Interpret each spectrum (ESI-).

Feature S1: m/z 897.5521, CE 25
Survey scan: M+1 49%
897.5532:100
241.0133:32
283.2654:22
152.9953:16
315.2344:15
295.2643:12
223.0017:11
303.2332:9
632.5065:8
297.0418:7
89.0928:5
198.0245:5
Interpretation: Fragments are those of a phosphatidylinositol. Mass fits PI 39:5, C48H83O13P, as [M-H]-. RT 544 s.
Peaks: m/z 897.5532 C48H82O13P- (precursor); m/z 315.2344 C21H31O2-; m/z 303.2332 C20H31O2-; m/z 297.0418 C16H9O6-; m/z 295.2643 C19H35O2-; m/z 283.2654 C18H35O2-; m/z 241.0133 C6H10O8P-; m/z 223.0017 C6H8O7P-

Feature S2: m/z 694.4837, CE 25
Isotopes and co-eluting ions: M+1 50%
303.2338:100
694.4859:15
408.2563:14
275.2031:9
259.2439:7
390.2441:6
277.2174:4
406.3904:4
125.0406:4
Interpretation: Ion C39H69NO7P-, likely [M-H]- of C39H70NO7P; structure open. Class: Glycerophospholipids. (p = 0.98). RT 544 s.
Peaks: m/z 694.4859 C39H69NO7P- (precursor); m/z 303.2338 C20H31O2-; m/z 277.2174 C18H29O2-; m/z 275.2031 C18H27O2-; m/z 259.2439 C19H31-

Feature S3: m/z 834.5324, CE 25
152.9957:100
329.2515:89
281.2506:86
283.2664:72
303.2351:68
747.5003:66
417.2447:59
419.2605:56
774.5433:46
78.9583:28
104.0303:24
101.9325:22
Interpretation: Fragments are those of a phosphatidylserine. Mass fits PS 18:1_22:5, C46H78NO10P, as [M-H]-. RT 545 s.
Peaks: m/z 747.5003 C43H72O8P-; m/z 419.2605 C28H35O3-; m/z 417.2447 C28H33O3-; m/z 152.9957 C3H6O5P-

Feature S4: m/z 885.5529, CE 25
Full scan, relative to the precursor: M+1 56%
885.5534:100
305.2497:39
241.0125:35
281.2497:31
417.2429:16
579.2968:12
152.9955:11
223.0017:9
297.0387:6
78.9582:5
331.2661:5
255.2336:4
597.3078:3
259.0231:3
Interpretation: Head-group and chain ions give phosphatidylinositol: PI 18:1_20:3, C47H83O13P, [M-H]-. Chain lengths come from the fragments; sn-positions and double-bond positions are open. RT 545 s.
Peaks: m/z 885.5534 C47H82O13P- (precursor); m/z 597.3078 C27H50O12P-; m/z 579.2968 C27H48O11P-; m/z 417.2429 C21H38O6P-; m/z 331.2661 C22H35O2-; m/z 305.2497 C20H33O2-; m/z 297.0387 C9H14O9P-; m/z 281.2497 C18H33O2-; m/z 259.0231 C6H12O9P-; m/z 255.2336 C16H31O2-; m/z 241.0125 C6H10O8P-; m/z 223.0017 C6H8O7P-; m/z 152.9955 C3H6O5P-

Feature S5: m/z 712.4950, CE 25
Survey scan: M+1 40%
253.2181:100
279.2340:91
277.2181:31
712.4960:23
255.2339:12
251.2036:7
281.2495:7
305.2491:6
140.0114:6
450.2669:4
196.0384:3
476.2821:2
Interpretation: Level 3: PE 16:1_18:2 | C39H72NO8P | [M-H]-. RT 545 s.
Peaks: m/z 712.4960 C39H71NO8P- (precursor); m/z 305.2491 C20H33O2-; m/z 281.2495 C18H33O2-; m/z 279.2340 C18H31O2-; m/z 277.2181 C18H29O2-; m/z 255.2339 C16H31O2-; m/z 253.2181 C16H29O2-; m/z 140.0114 C2H7NO4P-

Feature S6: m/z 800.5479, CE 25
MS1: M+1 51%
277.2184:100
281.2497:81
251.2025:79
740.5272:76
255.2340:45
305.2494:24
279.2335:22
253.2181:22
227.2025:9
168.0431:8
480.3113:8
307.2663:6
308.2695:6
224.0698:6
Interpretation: [M+HCOO]- of PC 34:3, C42H78NO8P (rule-based lipid annotation). RT 546 s.
Peaks: m/z 740.5272 C41H75NO8P-; m/z 480.3113 C23H47NO7P-; m/z 305.2494 C20H33O2-; m/z 281.2497 C18H33O2-; m/z 279.2335 C18H31O2-; m/z 277.2184 C18H29O2-; m/z 255.2340 C16H31O2-; m/z 253.2181 C16H29O2-; m/z 251.2025 C16H27O2-; m/z 227.2025 C14H27O2-; m/z 224.0698 C7H15NO5P-; m/z 168.0431 C4H11NO4P-

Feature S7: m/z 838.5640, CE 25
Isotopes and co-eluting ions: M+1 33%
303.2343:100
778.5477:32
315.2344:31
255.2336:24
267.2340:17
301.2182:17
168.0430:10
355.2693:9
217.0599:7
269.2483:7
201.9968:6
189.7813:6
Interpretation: Ion C46H81NO10P-, likely [M+HCOO]- of C45H80NO8P; structure open. (p = 0.97). RT 546 s.
Peaks: m/z 315.2344 C21H31O2-; m/z 303.2343 C20H31O2-; m/z 301.2182 C20H29O2-; m/z 267.2340 C17H31O2-; m/z 255.2336 C16H31O2-; m/z 168.0430 C4H11NO4P-

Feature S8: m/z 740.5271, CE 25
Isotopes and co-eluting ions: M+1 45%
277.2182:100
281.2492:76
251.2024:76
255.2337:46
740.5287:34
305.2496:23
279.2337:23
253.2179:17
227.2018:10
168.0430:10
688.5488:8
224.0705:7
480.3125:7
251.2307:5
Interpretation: Ion formula C41H75NO8P-; adduct and structure open. (p = 1.00). RT 546 s.
Peaks: m/z 740.5287 C41H75NO8P- (precursor); m/z 480.3125 C23H47NO7P-; m/z 305.2496 C20H33O2-; m/z 281.2492 C18H33O2-; m/z 279.2337 C18H31O2-; m/z 277.2182 C18H29O2-; m/z 255.2337 C16H31O2-; m/z 253.2179 C16H29O2-; m/z 251.2024 C16H27O2-; m/z 227.2018 C14H27O2-; m/z 224.0705 C7H15NO5P-; m/z 168.0430 C4H11NO4P-

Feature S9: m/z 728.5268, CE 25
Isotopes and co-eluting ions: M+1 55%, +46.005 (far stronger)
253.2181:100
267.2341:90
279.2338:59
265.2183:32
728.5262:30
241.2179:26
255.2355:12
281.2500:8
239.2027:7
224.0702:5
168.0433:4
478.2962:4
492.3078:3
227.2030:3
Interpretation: Ion formula C40H75NO8P-; adduct and structure open. (p = 1.00). RT 547 s.
Peaks: m/z 728.5262 C40H75NO8P- (precursor); m/z 281.2500 C18H33O2-; m/z 279.2338 C18H31O2-; m/z 267.2341 C17H31O2-; m/z 265.2183 C17H29O2-; m/z 253.2181 C16H29O2-; m/z 241.2179 C15H29O2-; m/z 239.2027 C15H27O2-; m/z 224.0702 C7H15NO5P-; m/z 168.0433 C4H11NO4P-

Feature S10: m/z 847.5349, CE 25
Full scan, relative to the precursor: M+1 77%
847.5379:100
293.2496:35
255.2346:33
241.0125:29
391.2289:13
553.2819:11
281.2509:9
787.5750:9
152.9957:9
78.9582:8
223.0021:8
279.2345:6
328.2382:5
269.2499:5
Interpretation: PI 16:0_19:2, C44H81O13P, [M-H]-; phosphatidylinositol by its class-specific fragments. RT 547 s.
Peaks: m/z 847.5379 C44H80O13P- (precursor); m/z 391.2289 C26H31O3-; m/z 293.2496 C19H33O2-; m/z 279.2345 C18H31O2-; m/z 269.2499 C17H33O2-; m/z 255.2346 C16H31O2-; m/z 241.0125 C6H10O8P-; m/z 223.0021 C6H8O7P-; m/z 152.9957 C3H6O5P-

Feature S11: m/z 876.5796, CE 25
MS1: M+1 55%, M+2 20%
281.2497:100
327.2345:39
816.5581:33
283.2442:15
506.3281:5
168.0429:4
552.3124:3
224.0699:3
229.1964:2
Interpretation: PC 18:1_22:6, C48H82NO8P, [M+HCOO]-; phosphatidylcholine by its class-specific fragments. Double-bond positions are not determined. RT 547 s.
Peaks: m/z 816.5581 C47H79NO8P-; m/z 327.2345 C22H31O2-; m/z 283.2442 C21H31-; m/z 281.2497 C18H33O2-; m/z 168.0429 C4H11NO4P-

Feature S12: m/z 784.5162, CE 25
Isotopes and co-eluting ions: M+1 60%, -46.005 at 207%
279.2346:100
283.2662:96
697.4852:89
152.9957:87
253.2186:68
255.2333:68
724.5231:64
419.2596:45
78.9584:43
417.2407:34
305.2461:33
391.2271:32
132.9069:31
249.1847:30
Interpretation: Ion formula C42H75NO10P-; adduct and structure open. Class: Glycerophospholipids. (p = 0.99). RT 548 s.
Peaks: m/z 697.4852 C39H70O8P-; m/z 419.2596 C28H35O3-; m/z 391.2271 C19H36O6P-; m/z 279.2346 C18H31O2-; m/z 255.2333 C16H31O2-; m/z 253.2186 C16H29O2-; m/z 152.9957 C3H6O5P-; m/z 78.9584 O3P-

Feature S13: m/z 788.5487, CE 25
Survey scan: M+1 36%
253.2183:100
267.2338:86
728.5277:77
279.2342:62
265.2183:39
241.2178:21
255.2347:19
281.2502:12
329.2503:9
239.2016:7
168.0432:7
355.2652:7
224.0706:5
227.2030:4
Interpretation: PC 16:1_17:1, C41H78NO8P, [M+HCOO]-; phosphatidylcholine by its class-specific fragments. Double-bond positions are not determined. RT 548 s.
Peaks: m/z 728.5277 C40H75NO8P-; m/z 355.2652 C24H35O2-; m/z 329.2503 C22H33O2-; m/z 281.2502 C18H33O2-; m/z 279.2342 C18H31O2-; m/z 267.2338 C17H31O2-; m/z 265.2183 C17H29O2-; m/z 255.2347 C16H31O2-; m/z 253.2183 C16H29O2-; m/z 241.2178 C15H29O2-; m/z 239.2016 C15H27O2-; m/z 227.2030 C14H27O2-; m/z 224.0706 C7H15NO5P-; m/z 168.0432 C4H11NO4P-

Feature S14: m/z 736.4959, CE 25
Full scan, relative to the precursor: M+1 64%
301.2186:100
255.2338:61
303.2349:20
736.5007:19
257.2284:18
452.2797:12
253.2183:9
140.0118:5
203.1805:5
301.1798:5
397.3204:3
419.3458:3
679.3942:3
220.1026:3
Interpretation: Lipid: PE 16:0_20:5 (C41H72NO8P, [M-H]-). RT 549 s.
Peaks: m/z 736.5007 C41H71NO8P- (precursor); m/z 452.2797 C21H43NO7P-; m/z 303.2349 C20H31O2-; m/z 301.2186 C20H29O2-; m/z 301.1798 C12H30O6P-; m/z 257.2284 C19H29-; m/z 255.2338 C16H31O2-; m/z 253.2183 C16H29O2-; m/z 203.1805 C15H23-; m/z 140.0118 C2H7NO4P-

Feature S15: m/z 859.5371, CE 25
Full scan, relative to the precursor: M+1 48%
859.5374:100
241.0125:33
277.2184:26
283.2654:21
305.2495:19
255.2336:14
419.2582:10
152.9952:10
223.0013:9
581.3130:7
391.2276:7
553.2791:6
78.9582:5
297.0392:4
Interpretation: Fragments are those of a phosphatidylinositol. Mass fits PI 36:3, C45H81O13P, as [M-H]-. RT 549 s.
Peaks: m/z 859.5374 C45H80O13P- (precursor); m/z 581.3130 C27H50O11P-; m/z 553.2791 C25H46O11P-; m/z 419.2582 C21H40O6P-; m/z 391.2276 C19H36O6P-; m/z 305.2495 C20H33O2-; m/z 297.0392 C9H14O9P-; m/z 283.2654 C18H35O2-; m/z 277.2184 C18H29O2-; m/z 255.2336 C16H31O2-; m/z 241.0125 C6H10O8P-; m/z 223.0013 C6H8O7P-

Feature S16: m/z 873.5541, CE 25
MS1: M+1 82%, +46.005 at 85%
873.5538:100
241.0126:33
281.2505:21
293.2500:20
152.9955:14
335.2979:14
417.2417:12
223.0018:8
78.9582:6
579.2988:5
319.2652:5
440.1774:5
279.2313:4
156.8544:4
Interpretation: [M-H]- of PI 18:1_19:2, C46H83O13P (rule-based lipid annotation). Chain lengths come from the fragments; sn-positions and double-bond positions are open. RT 549 s.
Peaks: m/z 873.5538 C46H82O13P- (precursor); m/z 440.1774 C25H29O5P-•; m/z 417.2417 C21H38O6P-; m/z 319.2652 C21H35O2-; m/z 293.2500 C19H33O2-; m/z 281.2505 C18H33O2-; m/z 241.0126 C6H10O8P-; m/z 223.0018 C6H8O7P-; m/z 152.9955 C3H6O5P-

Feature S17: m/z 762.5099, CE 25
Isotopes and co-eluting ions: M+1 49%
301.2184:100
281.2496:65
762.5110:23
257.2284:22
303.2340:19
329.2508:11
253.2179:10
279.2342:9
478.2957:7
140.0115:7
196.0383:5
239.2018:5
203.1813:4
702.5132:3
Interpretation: Lipid: PE 18:1_20:5 (C43H74NO8P, [M-H]-). RT 550 s.
Peaks: m/z 762.5110 C43H73NO8P- (precursor); m/z 478.2957 C23H45NO7P-; m/z 303.2340 C20H31O2-; m/z 301.2184 C20H29O2-; m/z 281.2496 C18H33O2-; m/z 279.2342 C18H31O2-; m/z 257.2284 C19H29-; m/z 253.2179 C16H29O2-; m/z 239.2018 C15H27O2-; m/z 196.0383 C5H11NO5P-; m/z 140.0115 C2H7NO4P-

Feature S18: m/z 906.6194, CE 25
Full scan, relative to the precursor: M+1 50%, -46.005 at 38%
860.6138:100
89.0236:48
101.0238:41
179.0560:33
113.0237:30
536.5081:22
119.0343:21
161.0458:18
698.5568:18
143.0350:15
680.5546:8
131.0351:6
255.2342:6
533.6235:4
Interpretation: Ion formula C47H88NO15-; adduct and structure open. (p = 0.97). RT 550 s.
Peaks: m/z 860.6138 C46H86NO13-; m/z 536.5081 C34H66NO3-; m/z 255.2342 C16H31O2-; m/z 179.0560 C6H11O6-; m/z 161.0458 C6H9O5-; m/z 143.0350 C6H7O4-; m/z 131.0351 C5H7O4-

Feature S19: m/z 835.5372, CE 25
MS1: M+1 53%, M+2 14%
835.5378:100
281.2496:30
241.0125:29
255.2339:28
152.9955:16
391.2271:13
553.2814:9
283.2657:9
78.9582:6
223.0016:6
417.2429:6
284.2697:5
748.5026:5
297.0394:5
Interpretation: Fragments are those of a phosphatidylinositol. Mass fits PI 16:0_18:1, C43H81O13P, as [M-H]-. RT 551 s.
Peaks: m/z 835.5378 C43H80O13P- (precursor); m/z 553.2814 C25H46O11P-; m/z 417.2429 C21H38O6P-; m/z 391.2271 C19H36O6P-; m/z 297.0394 C9H14O9P-; m/z 283.2657 C18H35O2-; m/z 281.2496 C18H33O2-; m/z 255.2339 C16H31O2-; m/z 241.0125 C6H10O8P-; m/z 223.0016 C6H8O7P-; m/z 152.9955 C3H6O5P-

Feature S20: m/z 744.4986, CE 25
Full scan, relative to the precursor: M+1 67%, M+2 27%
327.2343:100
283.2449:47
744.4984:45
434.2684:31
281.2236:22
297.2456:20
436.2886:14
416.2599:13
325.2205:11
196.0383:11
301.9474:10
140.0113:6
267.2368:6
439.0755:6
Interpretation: Ion C43H71NO7P-, likely [M-H]- of C43H72NO7P; structure open. (p = 0.97). RT 551 s.
Peaks: m/z 744.4984 C43H71NO7P- (precursor); m/z 434.2684 C21H41NO6P-; m/z 327.2343 C22H31O2-; m/z 283.2449 C21H31-; m/z 196.0383 C5H11NO5P-

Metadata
Organism or sample type: Homo sapiens
Acquired on: ABI Sciex 6600 TripleTOF
Sample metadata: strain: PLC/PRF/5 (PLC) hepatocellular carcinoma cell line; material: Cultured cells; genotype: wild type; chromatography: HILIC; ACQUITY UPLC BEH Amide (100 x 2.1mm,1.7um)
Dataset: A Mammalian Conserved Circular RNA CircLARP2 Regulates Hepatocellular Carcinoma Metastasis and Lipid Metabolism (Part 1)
